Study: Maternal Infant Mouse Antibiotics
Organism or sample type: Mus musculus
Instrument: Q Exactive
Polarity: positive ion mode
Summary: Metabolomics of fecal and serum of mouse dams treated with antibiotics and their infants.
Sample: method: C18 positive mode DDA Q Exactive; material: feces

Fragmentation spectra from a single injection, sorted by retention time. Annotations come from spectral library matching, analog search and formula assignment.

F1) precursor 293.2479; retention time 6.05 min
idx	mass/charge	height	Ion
1	81.0701	100	C6H9+
2	95.0857	97	C7H11+ (loss of C12H22O2)
3	67.0546	62	C5H7+
4	109.1014	45	C8H13+ (loss of C11H20O2)
5	123.1170	23	C9H15+ (loss of C10H18O2)
6	137.1327	13	C10H17+ (loss of C9H16O2)
7	121.1013	12
8	293.2477	12	C19H33O2+ precursor
9	107.0857	11	C8H11+ (loss of C11H22O2)
10	135.1170	11	C10H15+ (loss of C9H18O2)
11	93.0700	11	C7H9+
12	173.1327	10
13	243.2111	9	C18H27+ (loss of CH6O2)
14	131.0857	9	C10H11+ (loss of C9H22O2)
15	69.0703	8	C5H9+
16	261.2216	8	C18H29O+ (loss of CH4O)
17	149.1327	8	C11H17+ (loss of C8H16O2)
18	159.1170	7	C12H15+ (loss of C7H18O2)
ID: Ion formula C19H33O2+; adduct and structure open. Likely class: Fatty Acyls. Estimated probability 1.00.

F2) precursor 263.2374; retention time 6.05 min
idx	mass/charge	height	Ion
1	81.0701	100	C6H9+ (loss of C12H22O)
2	263.2373	91	C18H31O+ precursor
3	95.0857	87	C7H11+ (loss of C11H20O)
4	109.1014	69	C8H13+ (loss of C10H18O)
5	67.0546	59	C5H7+ (loss of C13H24O)
6	245.2267	49	C18H29+ (loss of H2O)
7	123.1170	29	C9H15+ (loss of C9H16O)
8	133.1014	24	C10H13+ (loss of C8H18O)
9	121.1013	23
10	83.0858	20	C6H11+ (loss of C12H20O)
11	147.1171	19	C11H15+ (loss of C7H16O)
12	149.1328	18	C11H17+ (loss of C7H14O)
13	93.0701	17	C7H9+ (loss of C11H22O)
14	161.1325	16	C12H17+ (loss of C6H14O)
15	107.0857	16	C8H11+ (loss of C10H20O)
16	119.0858	16	C9H11+ (loss of C9H20O)
17	69.0702	15	C5H9+ (loss of C13H22O)
18	137.1327	14	C10H17+ (loss of C8H14O)
ID: Ion formula C18H31O+; adduct and structure open. Likely class: Fatty Acyls. Estimated probability 1.00.

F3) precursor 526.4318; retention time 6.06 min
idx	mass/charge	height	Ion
1	89.0599	100
2	133.0861	71
3	327.2017	30	C14H31O8+ (loss of C13H29N)
4	177.1123	13
5	328.2051	5
6	134.0894	4
7	90.0632	4
8	283.1753	3
9	239.1492	3
10	87.0442	3
ID: Ion C27H60NO8+, likely [M+NH4]+ of C27H56O8; structure open. Likely class: Organooxygen compounds. Estimated probability 0.99.
Structure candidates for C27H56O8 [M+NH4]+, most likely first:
- CCCCCCCCCCCCCOCCOCCOCCOCCOCCOCCOCCO, p=0.19
- CCCCCCCCCCCC(C)OCCOCCOCCOCCOCCOCCOCCO (in silico), p=0.10
- something else, p=0.71

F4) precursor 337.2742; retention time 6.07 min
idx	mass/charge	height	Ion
1	337.2741	100	C21H37O3+ precursor
2	81.0702	67	C6H9+
3	95.0857	55	C7H11+
4	67.0547	46	C5H7+
5	69.0703	37	C5H9+
6	109.1014	30	C8H13+
7	83.0858	26	C6H11+
8	55.0548	21	C4H7+
9	97.1013	18	C7H13+
10	121.1013	18
11	57.0340	17	C3H5O+
12	93.0700	16	C7H9+
13	123.1171	13	C9H15+
14	135.1171	12	C10H15+
15	133.1014	12	C10H13+
16	107.0857	11	C8H11+
17	263.2376	11	C18H31O+ (loss of C3H6O2)
18	57.0705	11	C4H9+
ID: Ion formula C21H37O3+; adduct and structure open. Estimated probability 1.00.

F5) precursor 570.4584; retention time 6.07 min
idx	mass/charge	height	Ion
1	89.0599	100	C4H9O2+
2	133.0862	57	C6H13O3+
3	177.1124	13	C8H17O4+
4	371.2276	13	C16H35O9+ (loss of C13H29N)
5	90.0632	3
6	372.2317	3
7	87.0442	3
8	59.0497	3
9	81.0701	3
10	95.0856	3
11	134.0893	2
12	327.2020	2
13	121.1012	2
14	283.1752	2
15	107.0705	2
16	107.0856	2
ID: Ion C29H64NO9+, likely [M+NH4]+ of C29H60O9; structure open. Likely class: Organooxygen compounds. Estimated probability 0.95.
Structure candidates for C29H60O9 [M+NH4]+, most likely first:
- CCCCCCCCCCCC(C)OCCOCCOCCOCCOCCOCCOCCOCCO, p=0.26
- CCCCCCCCCCCCCOCCOCCOCCOCCOCCOCCOCCOCCO, p=0.14
- CCCCCCCCCCC(CC)OCCOCCOCCOCCOCCOCCOCCOCCO (in silico), p=0.04
- CCCCCCC(CCCCCC)OCCOCCOCCOCCOCCOCCOCCOCCO (in silico), p=0.03
- something else, p=0.53

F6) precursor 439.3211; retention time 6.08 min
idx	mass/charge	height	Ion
1	165.0913	100	C10H13O2+
2	109.1013	29	C8H13+
3	69.0703	27	C5H9+
4	205.1226	25	C13H17O2+
5	81.0702	20	C6H9+
6	95.0857	19	C7H11+
7	89.0599	18
8	147.1171	17	C11H15+
9	107.0857	16	C8H11+
10	93.0700	15	C7H9+
11	121.1014	14
12	119.0857	14	C9H11+
13	123.1170	14	C9H15+
14	135.1170	12	C10H15+
15	319.1949	11
16	133.0862	11
17	133.1014	11	C10H13+
18	239.1494	10
ID: Ion formula C29H43O3+; adduct and structure open. Likely class: Prenol lipids. Estimated probability 1.00.
Structure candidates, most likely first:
- CC(=CCCC(C)=CCCC1(C)CCc2c(C)c(O)c(C)c(C)c2O1)CCC=C(CO)CO as [M+H-H2O]+, p=0.15
- CC(=CCCC(C)=CCCC1(C)CCc2c(C)c(O)c(C)c(C)c2O1)CCC=C1COC1 as [M+H]+, p=0.04
- CC(=CCCC(C)=CCCC(C)(O)CCc1c(C)c(O)c(C)c(C)c1O)CCC=C1COC1 as [M+H-H2O]+, p=0.04
- something else, p=0.77

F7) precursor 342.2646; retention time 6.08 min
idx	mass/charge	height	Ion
1	163.0756	100	C10H11O2+ (loss of C9H25NO2)
2	105.0337	56	C7H5O+
3	151.1120	49	C10H15O+ (loss of C9H21NO3)
4	133.1014	48	C10H13+
5	125.0963	47	C8H13O+
6	109.1014	24	C8H13+
7	81.0702	22	C6H9+
8	275.2010	21	C18H27O2+ (loss of CH9NO2)
9	55.0184	19	C3H3O+
10	95.0857	18	C7H11+
11	67.0547	16	C5H7+
12	107.0857	16	C8H11+
13	55.0548	13	C4H7+
14	93.0700	12	C7H9+
15	97.1014	11	C7H13+
16	183.1382	11	C11H19O2+ (loss of C8H17NO2)
17	123.1170	10	C9H15+
18	83.0858	10	C6H11+
ID: Ion formula C19H36NO4+; adduct and structure open. Estimated probability 0.99.

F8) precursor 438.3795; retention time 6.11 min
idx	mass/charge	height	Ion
1	89.0598	100
2	239.1492	65	C10H23O6+ (loss of C13H29N)
3	133.0861	65
4	177.1123	8
5	240.1525	7
6	151.0967	6	C6H15O4+
7	195.1229	4	C8H19O5+
8	90.0632	4
9	134.0894	4
10	165.0912	3
11	71.0859	2
ID: Ion C23H52NO6+, likely [M+NH4]+ of C23H48O6; structure open. Likely class: Organooxygen compounds. Estimated probability 0.96.
Structure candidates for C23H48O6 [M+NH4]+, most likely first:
- 2-[2-[2-[2-(2-tridecoxyethoxy)ethoxy]ethoxy]ethoxy]ethanol, CCCCCCCCCCCCCOCCOCCOCCOCCOCCO, p=0.14
- CCCCCCCCCCCC(C)OCCOCCOCCOCCOCCO (in silico), p=0.09
- CCCCCCCC(CCCCC)OCCOCCOCCOCCOCCO, p=0.03
- something else, p=0.74

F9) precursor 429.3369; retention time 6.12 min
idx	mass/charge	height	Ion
1	167.0706	100	C9H11O3+
2	69.0703	45	C5H9+
3	83.0858	28	C6H11+
4	151.0757	23	C9H11O2+
5	95.0857	19	C7H11+
6	81.0702	19	C6H9+
7	57.0705	14	C4H9+
8	97.1013	14	C7H13+
9	55.0548	12	C4H7+
10	207.1020	12	C12H15O3+
11	109.1013	12	C8H13+
12	165.0913	10	C10H13O2+
13	111.1169	9	C8H15+
14	168.0739	9
15	135.0807	9	C9H11O+
16	71.0860	8	C5H11+
17	193.0862	8	C11H13O3+
18	203.1069	7	C13H15O2+
ID: Ion formula C28H45O3+; adduct and structure open. Likely class: Prenol lipids. Estimated probability 0.99.

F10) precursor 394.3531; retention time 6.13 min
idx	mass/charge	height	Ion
1	89.0598	100
2	195.1229	100	C8H19O5+ (loss of C13H29N)
3	133.0861	50
4	151.0967	10	C6H15O4+
5	196.1263	9
6	177.1123	8
7	107.0704	7	C4H11O3+
8	57.0704	4
9	90.0632	4
10	85.0650	3
11	71.0859	3
12	134.0893	3
13	85.1014	2
14	114.0915	2
ID: Ion C21H48NO5+, likely [M+NH4]+ of C21H44O5; structure open. Likely class: Organooxygen compounds. Estimated probability 0.98.
Structure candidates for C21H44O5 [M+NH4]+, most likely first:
- 2-[2-[2-(2-tridecoxyethoxy)ethoxy]ethoxy]ethanol, CCCCCCCCCCCCCOCCOCCOCCOCCO, p=0.13
- 2-[2-[2-(2-tridecan-7-yloxyethoxy)ethoxy]ethoxy]ethanol, CCCCCCC(CCCCCC)OCCOCCOCCOCCO, p=0.06
- CCCCCCCCCCCC(C)OCCOCCOCCOCCO (in silico), p=0.04
- something else, p=0.77

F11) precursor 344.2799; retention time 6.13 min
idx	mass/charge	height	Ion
1	277.2166	100	C18H29O2+ (loss of CH9NO2)
2	135.1170	91	C10H15+
3	163.0757	53	C10H11O2+ (loss of C9H27NO2)
4	105.0337	51	C7H5O+
5	164.0790	45
6	231.1594	44	C12H23O4+ (loss of C7H15N)
7	153.1276	41	C10H17O+ (loss of C9H21NO3)
8	107.0857	36	C8H11+
9	121.1013	35
10	93.0701	35	C7H9+
11	95.0856	32	C7H11+
12	81.0701	32	C6H9+
13	69.0703	31	C5H9+
14	67.0547	25	C5H7+
15	295.2269	25	C18H31O3+ (loss of CH7NO)
16	57.0704	24	C4H9+
17	278.2196	24
18	109.1014	21	C8H13+
ID: Ion C19H38NO4+, likely [M+NH4]+ of C19H34O4; structure open. Estimated probability 0.98.

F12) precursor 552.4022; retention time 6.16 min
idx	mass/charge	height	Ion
1	104.1071	100	C5H14NO+
2	184.0736	98	C5H15NO4P+
3	86.0966	22	C5H12N+
4	60.0813	7	C3H10N+
5	125.0001	7	C2H6O4P+
6	185.0771	6
7	142.9389	6
8	105.1105	4
9	552.4012	3	C28H59NO7P+ precursor
ID: Fragments are those of a lysophosphatidylcholine. Mass fits LPC 20:0, C28H58NO7P, as [M+H]+. The spectrum gives chain length, not branching or attachment site.

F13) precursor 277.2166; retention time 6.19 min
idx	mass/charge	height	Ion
1	93.0701	100	C7H9+ (loss of C11H20O2)
2	277.2167	100	C18H29O2+ precursor
3	135.1171	89	C10H15+ (loss of C8H14O2)
4	81.0702	75	C6H9+ (loss of C12H20O2)
5	121.1014	75
6	107.0857	67	C8H11+ (loss of C10H18O2)
7	95.0857	63	C7H11+ (loss of C11H18O2)
8	179.1433	54	C12H19O+ (loss of C6H10O)
9	67.0547	48	C5H7+
10	79.0545	47	C6H7+ (loss of C12H22O2)
11	71.0860	44	C5H11+
12	149.1328	30	C11H17+ (loss of C7H12O2)
13	109.1014	25	C8H13+ (loss of C10H16O2)
14	105.0700	20	C8H9+ (loss of C10H20O2)
15	99.0806	20	C6H11O+ (loss of C12H18O)
16	133.1014	19	C10H13+ (loss of C8H16O2)
17	119.0858	19	C9H11+ (loss of C9H18O2)
18	91.0544	18	C7H7+ (loss of C11H22O2)
ID: Ion formula C18H29O2+; adduct and structure open. Estimated probability 1.00.

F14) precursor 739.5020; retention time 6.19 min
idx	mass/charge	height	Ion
1	86.0966	100	C5H12N+
2	120.0809	30	C8H10N+
3	116.0708	25	C5H10NO2+
4	263.1393	12	C14H19N2O3+
5	89.0598	6
6	69.0703	6	C5H9+
7	59.0497	5	C3H7O+
8	87.0999	5
9	459.3587	5	C28H47N2O3+
10	233.1651	4	C14H21N2O+
11	70.0655	4
12	74.0604	3
13	121.0843	2
14	133.0860	2
ID: Ion C42H67N4O7+, likely [M+H]+ of C42H66N4O7; structure open. Likely class: Carboxylic acids and derivatives. Estimated probability 0.91.
Structure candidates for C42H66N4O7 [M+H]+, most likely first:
- CCCCCC=CCC=CCCCCCCCC(=O)NC(C(=O)NC(C(=O)NC(Cc1ccccc1)C(=O)N1CCCC1C(=O)O)C(C)CC)C(C)O (in silico), p=0.18
- something else, p=0.82

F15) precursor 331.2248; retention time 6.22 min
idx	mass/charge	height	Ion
1	331.2248	100	C19H32NaO3+ precursor
2	149.0600	83	C9H9O2+ (loss of C10H23NaO)
3	105.0337	5	C7H5O+
4	150.0632	5
ID: Ion formula C19H32NaO3+; adduct and structure open. This ion alone may not settle the call. Estimated probability 0.90.

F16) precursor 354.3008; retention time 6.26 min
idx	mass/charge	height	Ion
1	277.2166	100	C18H29O2+ (loss of C3H11NO)
2	81.0702	41	C6H9+
3	95.0856	32	C7H11+
4	278.2194	28
5	309.2428	27	C19H33O3+ (loss of C2H7N)
6	67.0546	26	C5H7+
7	109.1013	21	C8H13+
8	60.0449	20	C2H6NO+
9	69.0702	18	C5H9+
10	121.1014	17
11	97.1014	17	C7H13+
12	93.0701	15	C7H9+
13	71.0859	14	C5H11+
14	151.1122	14	C10H15O+
15	123.1171	13	C9H15+
16	161.1329	13	C12H17+ (loss of C9H23NO3)
17	135.1169	12	C10H15+
18	203.1281	12
ID: Ion formula C21H40NO3+; adduct and structure open. Estimated probability 1.00.

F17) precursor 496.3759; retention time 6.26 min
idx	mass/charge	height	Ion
1	155.0107	100	C3H8O5P+
2	98.9843	45	H4O4P+
3	173.0212	13	C3H10O6P+
4	229.0476	13
5	62.0606	11	C2H8NO+
6	57.0705	8	C4H9+
7	97.1013	7	C7H13+
8	71.0859	7	C5H11+
9	75.0444	6	C3H7O2+
10	83.0858	6	C6H11+
11	57.0341	6	C3H5O+
12	69.0703	6	C5H9+
13	104.1071	5	C5H14NO+
14	184.0736	5	C5H15NO4P+
15	95.0857	4
16	85.1014	4
17	323.3506	3
18	111.1170	3
ID: [M+H]+ of LPE O-20:0, C25H54NO6P. Estimated probability 0.93.

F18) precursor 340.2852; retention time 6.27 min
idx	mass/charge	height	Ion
1	277.2166	100	C18H29O2+ (loss of C2H9NO)
2	309.2430	29	C19H33O3+ (loss of CH5N)
3	76.0760	27	C3H10NO+
4	151.1119	23	C10H15O+ (loss of C10H23NO2)
5	95.0856	22	C7H11+
6	69.0703	20	C5H9+
7	58.0657	20	C3H8N+
8	109.1013	19	C8H13+
9	81.0702	18	C6H9+
10	107.0857	18	C8H11+
11	93.0700	16	C7H9+
12	123.1169	15	C9H15+
13	83.0858	15	C6H11+
14	119.0857	14	C9H11+
15	133.1011	13	C10H13+
16	278.2202	13
17	95.0493	12	C6H7O+
18	67.0547	12	C5H7+
ID: Ion formula C20H38NO3+; adduct and structure open. Estimated probability 0.99.

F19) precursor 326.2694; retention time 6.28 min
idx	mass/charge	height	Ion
1	81.0701	100	C6H9+
2	95.0856	93	C7H11+
3	69.0703	89	C5H9+
4	93.0700	82	C7H9+
5	62.0605	79	C2H8NO+
6	109.1014	75	C8H13+
7	121.1014	74
8	135.1170	70	C10H15+ (loss of C9H21NO3)
9	107.0857	68	C8H11+
10	83.0858	65	C6H11+
11	149.1327	62	C11H17+ (loss of C8H19NO3)
12	277.2168	59	C18H29O2+ (loss of CH7NO)
13	67.0547	57	C5H7+
14	147.1171	56	C11H15+ (loss of C8H21NO3)
15	119.0858	47	C9H11+
16	133.1014	45	C10H13+ (loss of C9H23NO3)
17	79.0545	42	C6H7+
18	97.1014	37	C7H13+
ID: Ion formula C19H36NO3+; adduct and structure open. Estimated probability 0.96.

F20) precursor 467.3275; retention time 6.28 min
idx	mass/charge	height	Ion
1	188.0708	100	C11H10NO2+
2	159.0920	38	C10H11N2+
3	205.0974	33	C11H13N2O2+
4	146.0603	16	C9H8NO+
5	189.0742	12
6	130.0654	6	C9H8N+
7	132.0810	5	C9H10N+
8	160.0953	4
9	89.0599	4
10	144.0809	3	C10H10N+
11	206.1012	3
12	151.0755	3
13	81.0702	3	C6H9+
14	133.0863	3
15	95.0857	3	C7H11+
16	421.3214	3	C28H41N2O+ (loss of CH2O2)
17	170.0603	2	C11H8NO+
18	187.0867	2	C11H11N2O+
ID: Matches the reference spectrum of FA 18:2 amide of tryptophan: C29H42N2O3, ion [M+H]+. Belongs to N-acyl amide.

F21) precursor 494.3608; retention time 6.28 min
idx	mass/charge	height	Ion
1	322.3473	100	C22H44N+ (loss of C3H9O6P)
2	340.3579	52	C22H46NO+ (loss of C3H7O5P)
3	323.3505	25
4	155.0106	21	C3H8O5P+
5	341.3617	11
6	494.3618	11	C25H53NO6P+ precursor
7	98.9842	11
8	84.0810	11
9	184.0737	10
10	476.3506	10	C25H51NO5P+ (loss of H2O)
11	81.0701	9
12	62.0605	8
13	95.0856	8
14	104.1071	7
15	109.1013	7
16	69.0703	6
17	83.0857	6
18	57.0705	6
ID: Level 3: C25H52NO6P | [M+H]+ | LPE O-20:1 or isomer. Double-bond position and branching are not determined. (ether lysophosphatidylethanolamine)

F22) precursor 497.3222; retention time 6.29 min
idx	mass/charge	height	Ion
1	155.0106	100	C3H8O5P+
2	98.9843	46	H4O4P+
3	173.0213	17	C3H10O6P+
4	229.0475	12	C6H14O7P+
5	83.0857	8	C6H11+
6	184.0736	7
7	104.1071	7
8	97.1014	7	C7H13+
9	71.0859	6	C5H11+
10	95.0857	6	C7H11+
11	57.0704	6	C4H9+
12	62.0605	5
13	75.0444	5	C3H7O2+
14	89.0599	4	C4H9O2+
15	69.0703	4	C5H9+
16	111.1169	4
17	347.1676	4
18	133.0861	3
ID: [M+H]+ of LPG O-18:1, C24H49O8P. Estimated probability 0.93.

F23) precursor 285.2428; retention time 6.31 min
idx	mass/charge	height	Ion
1	95.0857	100	C7H11+ (loss of C10H22O3)
2	81.0701	78	C6H9+
3	109.1014	65	C8H13+ (loss of C9H20O3)
4	217.1954	58	C16H25+ (loss of CH8O3)
5	235.2060	46	C16H27O+ (loss of CH6O2)
6	69.0703	37	C5H9+
7	123.1170	34	C9H15+ (loss of C8H18O3)
8	207.2109	29	C15H27+ (loss of C2H6O3)
9	97.1014	29	C7H13+ (loss of C10H20O3)
10	67.0546	28	C5H7+
11	83.0858	27	C6H11+
12	111.1170	18
13	121.1013	17
14	133.1014	15	C10H13+ (loss of C7H20O3)
15	137.1328	14	C10H17+ (loss of C7H16O3)
16	135.1171	13	C10H15+ (loss of C7H18O3)
17	57.0704	11	C4H9+
18	125.1327	10
ID: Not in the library, but it fragments like Nephrosteranic acid (CCCCCCCCCCCC1OC(=O)C(C)C1C(=O)O) offset by -13.9793 = +H2 -O. That gives C17H32O3 ([M+H]+). Treat the relationship as a lead only.

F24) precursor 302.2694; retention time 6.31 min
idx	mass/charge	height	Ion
1	235.2060	100	C16H27O+ (loss of CH9NO2)
2	217.1954	84	C16H25+ (loss of CH11NO3)
3	95.0857	78	C7H11+
4	81.0701	67	C6H9+
5	109.1014	62	C8H13+ (loss of C9H23NO3)
6	207.2110	51	C15H27+ (loss of C2H9NO3)
7	123.1170	45	C9H15+ (loss of C8H21NO3)
8	253.2166	44	C16H29O2+ (loss of CH7NO)
9	97.1014	32	C7H13+
10	69.0703	31	C5H9+
11	111.1170	29	C8H15+ (loss of C9H21NO3)
12	67.0546	27	C5H7+
13	271.2272	26	C16H31O3+ (loss of CH5N)
14	83.0858	26	C6H11+
15	137.1327	25	C10H17+ (loss of C7H19NO3)
16	121.1014	25
17	236.2092	20
18	135.1171	18	C10H15+ (loss of C7H21NO3)
ID: Ion C17H36NO3+, likely [M+NH4]+ of C17H32O3; structure open. Estimated probability 0.99.

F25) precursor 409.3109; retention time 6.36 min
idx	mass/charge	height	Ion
1	151.0756	100	C9H11O2+
2	191.1069	50	C12H15O2+
3	109.1014	36	C8H13+
4	205.1227	12	C13H17O2+
5	203.1799	11	C15H23+
6	95.0857	11	C7H11+
7	152.0788	10
8	147.1170	9	C11H15+
9	107.0857	9	C8H11+
10	70.0655	8
11	165.0913	8	C10H13O2+
12	121.1013	8
13	189.1638	8	C14H21+
14	161.1328	8	C12H17+
15	81.0702	7	C6H9+
16	105.0701	7	C8H9+
17	409.3102	7	C28H41O2+ precursor
18	135.1170	7	C10H15+
ID: Ion formula C28H41O2+; adduct and structure open. Estimated probability 1.00.

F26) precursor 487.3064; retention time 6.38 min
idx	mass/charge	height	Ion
1	197.0810	100	C10H13O4+
2	95.0856	16	C7H11+
3	109.1014	11	C8H13+
4	81.0701	10	C6H9+
5	237.1125	10	C13H17O4+
6	198.0843	8
7	107.0857	8	C8H11+
8	123.1170	7	C9H15+
9	121.1013	6
10	135.1170	6	C10H15+
11	93.0700	5	C7H9+
12	231.1018	5	C14H15O3+
13	169.0862	5	C9H13O3+
14	181.0860	4	C10H13O3+
15	151.0757	4
16	149.1326	4
17	235.0967	4
18	119.0857	3
ID: Ion formula C29H43O6+; adduct and structure open. Likely class: Prenol lipids. Estimated probability 1.00.

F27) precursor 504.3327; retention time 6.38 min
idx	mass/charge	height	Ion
1	197.0811	100	C10H13O4+
2	95.0857	20	C7H11+
3	81.0702	15	C6H9+
4	109.1014	12	C8H13+
5	198.0845	11
6	123.1170	10	C9H15+
7	231.1020	10	C14H15O3+
8	151.0757	8	C9H11O2+
9	237.1126	8	C13H17O4+
10	93.0701	7	C7H9+
11	169.0861	7	C9H13O3+
12	133.1014	6	C10H13+
13	121.1012	6
14	107.0856	6	C8H11+
15	135.1171	6	C10H15+
16	151.1120	5	C10H15O+
17	181.0861	5	C10H13O3+
18	119.0857	5	C9H11+
ID: Ion formula C29H46NO6+; adduct and structure open. Estimated probability 0.92.

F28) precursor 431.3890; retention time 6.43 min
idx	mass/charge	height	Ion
1	149.0964	100	C10H13O+
2	189.1276	67	C13H17O+
3	151.0756	20	C9H11O2+
4	123.0442	14	C7H7O2+
5	163.0756	11	C10H11O2+
6	150.0997	10
7	119.0857	8	C9H11+
8	190.1309	8
9	191.1068	8	C12H15O2+
10	149.0601	7	C9H9O2+
11	415.3212	7
12	203.1434	6	C14H19O+
13	81.0702	5	C6H9+
14	205.1225	5	C13H17O2+
15	413.3787	4	C29H49O+ (loss of H2O)
16	264.2687	4
17	90.9767	4
18	175.1120	4	C12H15O+
ID: Ion formula C29H51O2+; adduct and structure open. Estimated probability 0.96.

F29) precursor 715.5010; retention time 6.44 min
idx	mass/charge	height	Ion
1	86.0966	100	C5H12N+
2	120.0810	29	C8H10N+
3	116.0708	25	C5H10NO2+
4	263.1394	14	C14H19N2O3+
5	435.3587	8	C26H47N2O3+
6	89.0599	8
7	59.0497	6	C3H7O+
8	233.1651	5	C14H21N2O+
9	69.0703	5	C5H9+
10	87.0999	5
11	306.2795	4	C20H36NO+
12	70.0655	4
13	133.0861	3
14	322.2744	3
15	74.0604	3
16	121.0843	2
17	261.1601	2
18	436.3621	2
ID: Ion C40H67N4O7+, likely [M+H]+ of C40H66N4O7; structure open. Likely class: Polypeptides. Estimated probability 0.92.
